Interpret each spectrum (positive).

{"id": 1, "charge_state": "1+", "selected_ion_mz": 469.3892, "mz_values": [451.3793,434.3691,433.3678,416.3607,415.3571,405.3736,397.3457,391.3563,217.0188,159.1166,151.1483,151.1116,149.1322,145.1012,137.1326,135.1170,133.1013,123.1167,121.1009,119.0857,111.1171,109.1015,107.0859,105.0703,97.1017,95.0860,93.0704,85.1018,83.0861,81.0705,80.9484,71.0862,69.0706,67.0550,57.0707,55.0551], "intensity_values": [18,14,100,8,85,31,9,59,8,7,8,7,9,10,11,14,13,16,15,11,10,35,16,13,22,54,14,13,26,61,9,19,29,35,22,5], "annotation": ["C28H51O4+ loss of H2O","","C28H49O3+ loss of 2 H2O","","","C27H49O2+ loss of CH2O2 + H2O","","","","C12H15+","C11H19+","C10H15O+","C11H17+","C11H13+","C10H17+","C10H15+","C10H13+","C9H15+","C9H13+","C9H11+","C8H15+","C8H13+","C8H11+","C8H9+","C7H13+","C7H11+","C7H9+","C6H13+","C6H11+","C6H9+","","C5H11+","C5H9+","C5H7+","C4H9+","C4H7+"]}
Result: C28H53O5+; most likely C28H52O5 as [M+H]+. No structure assigned. Retention 6.7 min.

{"id": 2, "charge_state": "1+", "selected_ion_mz": 495.4047, "mz_values": [478.3944,477.3943,459.3840,441.3726,431.3883,417.3730,317.2478,184.0732,175.1481,163.1484,161.1322,149.1325,147.1168,135.1170,133.1013,131.0856,123.1171,121.1012,119.0857,111.1172,109.1015,107.0859,105.0703,104.1074,97.1016,95.0860,93.0704,85.0290,83.0862,81.0705,79.0549,71.0862,69.0706,67.0550,57.0707,55.0551], "intensity_values": [18,100,55,70,20,18,29,28,16,18,20,19,26,28,29,16,26,33,28,36,37,38,22,19,62,65,37,67,67,71,19,36,81,44,33,24], "annotation": ["","C30H53O4+ loss of H2O","C30H51O3+ loss of 2 H2O","","","C28H49O2+ loss of C2H6O3","","C9H12O4+•","C13H19+","C12H19+","C12H17+","C11H17+","C11H15+","C10H15+","C10H13+","C10H11+","C9H15+","C9H13+","C9H11+","C8H15+","C8H13+","C8H11+","C8H9+","","C7H13+","C7H11+","C7H9+","C4H5O2+","C6H11+","C6H9+","C6H7+","C5H11+","C5H9+","C5H7+","C4H9+","C4H7+"]}
Result: The ion is C30H55O5+. Retention 6.8 min.

{"id": 3, "charge_state": "1+", "selected_ion_mz": 171.1491, "mz_values": [171.1490,112.1123,111.0920,92.0199,89.0715,88.9529,83.0861,72.0451,70.0658,55.0550], "intensity_values": [100,3,19,3,71,4,13,54,5,4], "annotation": ["precursor","C7H14N+ loss of C2H5NO","C6H11N2+ loss of C3H8O","","C3H9N2O+ loss of C6H10","","C6H11+ loss of C3H8N2O","C3H6NO+ loss of C6H13N","C4H8N+","C4H7+"]}
Result: C9H19N2O+; most likely C9H18N2O as [M+H]+. No structure assigned. Retention 6.8 min.
Possible structures for C9H18N2O [M+H]+ (probability): 3-Cyclohexyl-1,1-dimethylurea, CN(C)C(=O)NC1CCCCC1, p=0.28; none of these, p=0.72

{"id": 4, "charge_state": "1+", "selected_ion_mz": 354.2850, "mz_values": [175.1331,103.0758,89.0601,87.0445,59.0500,57.0706], "intensity_values": [7,100,4,12,22,6], "annotation": ["C9H19O3+","C5H11O2+","C4H9O2+","C4H7O2+","C3H7O+","C4H9+"]}
Result: C17H40NO6+; most likely C17H36O6 as [M+NH4]+. No structure assigned. Class: Organooxygen compounds. Retention 6.9 min.
Possible structures for C17H36O6 [M+NH4]+ (probability): CCCCOCCOCCOCOCCOCCOCCCC, p=0.42; none of these, p=0.58

{"id": 5, "charge_state": "1+", "selected_ion_mz": 128.1071, "mz_values": [128.1071,111.0919,110.0967,88.0761,84.0814,83.0861,70.0658], "intensity_values": [69,5,6,4,4,8,100], "annotation": ["precursor","","C7H12N+ loss of H2O","C4H10NO+ loss of C3H4","C5H10N+ loss of C2H4O","C6H11+ loss of CH3NO","C4H8N+ loss of C3H6O"]}
Result: The ion is C7H14NO+. Retention 6.9 min.

{"id": 6, "charge_state": "1+", "selected_ion_mz": 171.1491, "mz_values": [171.1489,129.0697,111.0920,89.0714,83.0860,72.0451,70.0658,55.0550], "intensity_values": [100,4,24,73,15,52,8,4], "annotation": ["precursor","","C6H11N2+ loss of C3H8O","C3H9N2O+ loss of C6H10","C6H11+ loss of C3H8N2O","C3H6NO+ loss of C6H13N","C4H8N+","C4H7+"]}
Result: C9H19N2O+; most likely C9H18N2O as [M+H]+. No structure assigned. Retention 7.0 min.
Possible structures for C9H18N2O [M+H]+ (probability): 3-Cyclohexyl-1,1-dimethylurea, CN(C)C(=O)NC1CCCCC1, p=0.28; none of these, p=0.72

{"id": 7, "charge_state": "1+", "selected_ion_mz": 621.3106, "mz_values": [621.3107,566.2490,565.2479,510.1891,509.1857,453.1220,433.1533,397.0616,335.1768,321.0285,297.1255,279.1143,271.2053,244.9977,243.1748,241.0624,224.0553,223.0517,215.1429,213.1640,205.0415,175.0161,159.0804,147.1167,147.0203,143.0853,141.0701,92.0233,91.0548,83.0498,57.0707], "intensity_values": [75,6,46,7,60,30,11,11,21,4,8,42,22,5,4,14,4,100,17,4,6,8,12,17,8,7,5,4,4,7,45], "annotation": ["precursor","","","","C25H35O7P2+","","","C17H19O7P2+","C12H33O6P2+","","C15H22O4P+","","","C5H11O7P2+","C17H23O+","C11H14O4P+","","C11H12O3P+","C15H19O+","C16H21+","","C6H8O4P+","C11H11O+","C11H15+","C5H8O3P+","C11H11+","C11H9+","","C7H7+","C5H7O+","C4H9+"]}
Result: C33H51O7P2+; most likely C33H50O7P2 as [M+H]+. No structure assigned. Class: Benzene and substituted derivatives. Retention 7.1 min.
Possible structures for C33H50O7P2 [M+H]+ (probability): CC(C)(C)c1ccc(OP2OCC3(CO2)COP(=O)(Oc2ccc(C(C)(C)C)cc2C(C)(C)C)OC3)c(C(C)(C)C)c1, p=0.30; CC(C)(C)c1ccc(OP2(=O)OCC3(CO2)COP(=O)(c2ccc(C(C)(C)C)cc2C(C)(C)C)OC3)c(C(C)(C)C)c1 (in silico), p=0.03; none of these, p=0.67

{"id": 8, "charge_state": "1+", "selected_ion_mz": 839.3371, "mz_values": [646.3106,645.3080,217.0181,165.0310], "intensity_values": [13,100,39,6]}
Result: No annotation. Retention 7.1 min.

{"id": 9, "charge_state": "1+", "selected_ion_mz": 128.1071, "mz_values": [128.1071,88.0761,84.0813,70.0658], "intensity_values": [63,4,4,100], "annotation": ["precursor","C4H10NO+ loss of C3H4","C5H10N+ loss of C2H4O","C4H8N+ loss of C3H6O"]}
Result: The ion is C7H14NO+. Retention 7.1 min.

{"id": 10, "charge_state": "1+", "selected_ion_mz": 171.1492, "mz_values": [171.1490,112.1124,111.0920,89.0715,83.0862,72.0451,70.0659,55.0551], "intensity_values": [100,3,15,72,14,54,7,4], "annotation": ["precursor","C7H14N+ loss of C2H5NO","C6H11N2+ loss of C3H8O","C3H9N2O+ loss of C6H10","C6H11+ loss of C3H8N2O","C3H6NO+ loss of C6H13N","C4H8N+","C4H7+"]}
Result: C9H19N2O+; most likely C9H18N2O as [M+H]+. No structure assigned. Retention 7.1 min.
Possible structures for C9H18N2O [M+H]+ (probability): 3-Cyclohexyl-1,1-dimethylurea, CN(C)C(=O)NC1CCCCC1, p=0.28; none of these, p=0.72

{"id": 11, "charge_state": "1+", "selected_ion_mz": 224.1280, "mz_values": [224.1275,205.1584,187.1468,179.1254,165.0545,163.1478,149.0955,149.0234,135.0804,121.1012,121.0649,109.1013,107.0857,98.9844,95.0861,94.0740,93.0703,91.0545,81.0704,79.0548,60.0815,58.0658], "intensity_values": [100,4,2,2,44,11,2,3,2,7,21,3,6,3,4,2,52,7,4,17,6,8], "annotation": ["precursor","","","","C9H9O3+ loss of C3H9N","","","","C9H11O+ loss of C3H7NO2","C9H13+","C8H9O+","C8H13+","C8H11+","","C7H11+","","C7H9+","C7H7+","C6H9+","C6H7+","C3H10N+","C3H8N+"]}
Result: The ion is C12H18NO3+. Retention 7.2 min.
Possible structures for C12H18NO3 [M]+ (probability): tyrosine betaine, C[N+](C)(C)C(Cc1ccc(O)cc1)C(=O)O, p=0.10; C[N+](C)(C)CC(OC(=O)O)c1ccccc1 (in silico), p=0.05; none of these, p=0.85

{"id": 12, "charge_state": "1+", "selected_ion_mz": 458.4205, "mz_values": [458.4207,325.3094,174.1489,156.1385,116.1074,114.0919,98.0969,95.0860,92.0247,92.0188,81.0705,71.0861,69.0705,57.0707], "intensity_values": [100,33,83,37,3,8,26,10,5,6,8,11,9,11], "annotation": ["precursor","","C9H20NO2+","C9H18NO+","C6H14NO+","C6H12NO+","C6H12N+","C7H11+","","","C6H9+","C5H11+","C5H9+","C4H9+"]}
Result: The ion is C27H56NO4+. Class: Fatty Acyls. Retention 7.2 min.

{"id": 13, "charge_state": "1+", "selected_ion_mz": 577.4832, "mz_values": [560.4770,559.4725,541.4592,391.3560,382.4402,375.3619,279.2319,203.1276,175.1477,149.1320,149.0965,147.1166,139.1116,137.1322,135.1166,133.1014,123.1170,121.1014,119.0855,111.1168,109.1015,107.0861,105.0702,97.1016,97.0650,95.0860,93.0705,92.0221,83.0861,81.0705,79.0549,71.0863,69.0706,67.0549,57.0706,55.0549], "intensity_values": [10,69,20,9,9,19,11,51,8,17,8,9,59,18,23,17,21,87,23,27,37,22,21,51,23,81,46,11,33,100,25,9,64,59,10,21], "annotation": ["","C36H63O4+ loss of H2O","","","","","C18H31O2+","C10H19O4+","","C11H17+","C10H13O+","C11H15+","C9H15O+","C10H17+","C10H15+","C10H13+","C9H15+","C9H13+","C9H11+","C8H15+","C8H13+","C8H11+","C8H9+","C7H13+","C6H9O+","C7H11+","C7H9+","","C6H11+","C6H9+","C6H7+","C5H11+","C5H9+","C5H7+","C4H9+","C4H7+"]}
Result: The ion is C36H65O5+. Class: Fatty Acyls. Retention 7.2 min.

{"id": 14, "charge_state": "1+", "selected_ion_mz": 160.1332, "mz_values": [143.1262,143.0813,142.1226,98.9846,92.0194,84.0814,72.0451], "intensity_values": [5,5,100,9,6,93,20], "annotation": ["","","C8H16NO+ loss of H2O","","","C5H10N+ loss of C3H8O2","C3H6NO+ loss of C5H12O"]}
Result: The ion is C8H18NO2+. Retention 7.2 min.

{"id": 15, "charge_state": "1+", "selected_ion_mz": 436.3421, "mz_values": [376.2589,279.1596,167.0338,149.0233,71.0862,57.0708], "intensity_values": [6,7,20,100,18,9], "annotation": ["","C16H23O4+","C8H7O4+","C8H5O3+","C5H11+","C4H9+"]}
Result: C26H46NO4+; most likely C26H42O4 as [M+NH4]+. No structure assigned. Class: Benzene and substituted derivatives. Retention 7.3 min.
Possible structures for C26H42O4 [M+NH4]+ (probability): Dinonyl phthalate, CCCCCCCCCOC(=O)c1ccccc1C(=O)OCCCCCCCCC, p=0.11; Octyl decyl phthalate, CCCCCCCCCCOC(=O)c1ccccc1C(=O)OCCCCCCCC, p=0.05; 1-O-heptyl 2-O-undecyl benzene-1,2-dicarboxylate, CCCCCCCCCCCOC(=O)c1ccccc1C(=O)OCCCCCCC, p=0.04; bis(2-ethylheptyl) benzene-1,2-dicarboxylate, CCCCCC(CC)COC(=O)c1ccccc1C(=O)OCC(CC)CCCCC, p=0.03; none of these, p=0.77

{"id": 16, "charge_state": "1+", "selected_ion_mz": 521.4205, "mz_values": [521.4210,503.4096,485.3969,375.3620,263.2357,245.2262,223.1703,177.1642,163.1482,149.1328,147.1169,147.0650,135.1167,133.1017,129.0548,123.1169,121.1011,119.0856,111.1171,111.0443,109.1014,107.0859,105.0701,101.0602,97.1017,95.0860,93.0705,89.0603,83.0861,83.0497,81.0705,69.0706,67.0550,59.0499,57.0708,55.0551], "intensity_values": [52,17,8,17,11,8,7,7,6,7,7,13,7,7,36,8,9,11,12,81,13,10,7,100,27,24,12,11,29,34,29,29,18,7,8,27], "annotation": ["precursor","C32H55O4+ loss of H2O","","","","","C14H23O2+","C13H21+","C12H19+","C11H17+","C11H15+","C6H11O4+","C10H15+","C10H13+","C6H9O3+","C9H15+","C9H13+","C9H11+","C8H15+","C6H7O2+","C8H13+","C8H11+","C8H9+","C5H9O2+","C7H13+","C7H11+","C7H9+","","C6H11+","C5H7O+","C6H9+","C5H9+","C5H7+","C3H7O+","C4H9+","C4H7+"]}
Result: Formula C32H56O5 ([M+H]+), rings plus double bonds: 5. No structure assigned. Retention 7.3 min.

{"id": 17, "charge_state": "1+", "selected_ion_mz": 171.1492, "mz_values": [171.1490,148.9767,112.1120,111.0920,89.0715,83.0861,72.0451,70.0659,55.0550], "intensity_values": [100,4,4,11,77,13,56,6,4], "annotation": ["precursor","","C7H14N+ loss of C2H5NO","C6H11N2+ loss of C3H8O","C3H9N2O+ loss of C6H10","C6H11+ loss of C3H8N2O","C3H6NO+ loss of C6H13N","C4H8N+","C4H7+"]}
Result: C9H19N2O+; most likely C9H18N2O as [M+H]+. No structure assigned. Retention 7.3 min.
Possible structures for C9H18N2O [M+H]+ (probability): 3-Cyclohexyl-1,1-dimethylurea, CN(C)C(=O)NC1CCCCC1, p=0.28; none of these, p=0.72

{"id": 18, "charge_state": "1+", "selected_ion_mz": 128.1071, "mz_values": [128.1071,88.0764,84.0814,70.0658], "intensity_values": [57,4,7,100], "annotation": ["precursor","C4H10NO+ loss of C3H4","C5H10N+ loss of C2H4O","C4H8N+ loss of C3H6O"]}
Result: The ion is C7H14NO+. Retention 7.3 min.

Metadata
Sample origin: Homo sapiens
Acquired on: Q-Exactive MS
Study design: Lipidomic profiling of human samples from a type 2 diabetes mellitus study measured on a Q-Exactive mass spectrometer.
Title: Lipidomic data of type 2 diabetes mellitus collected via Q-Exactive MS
Tags: metabolomics
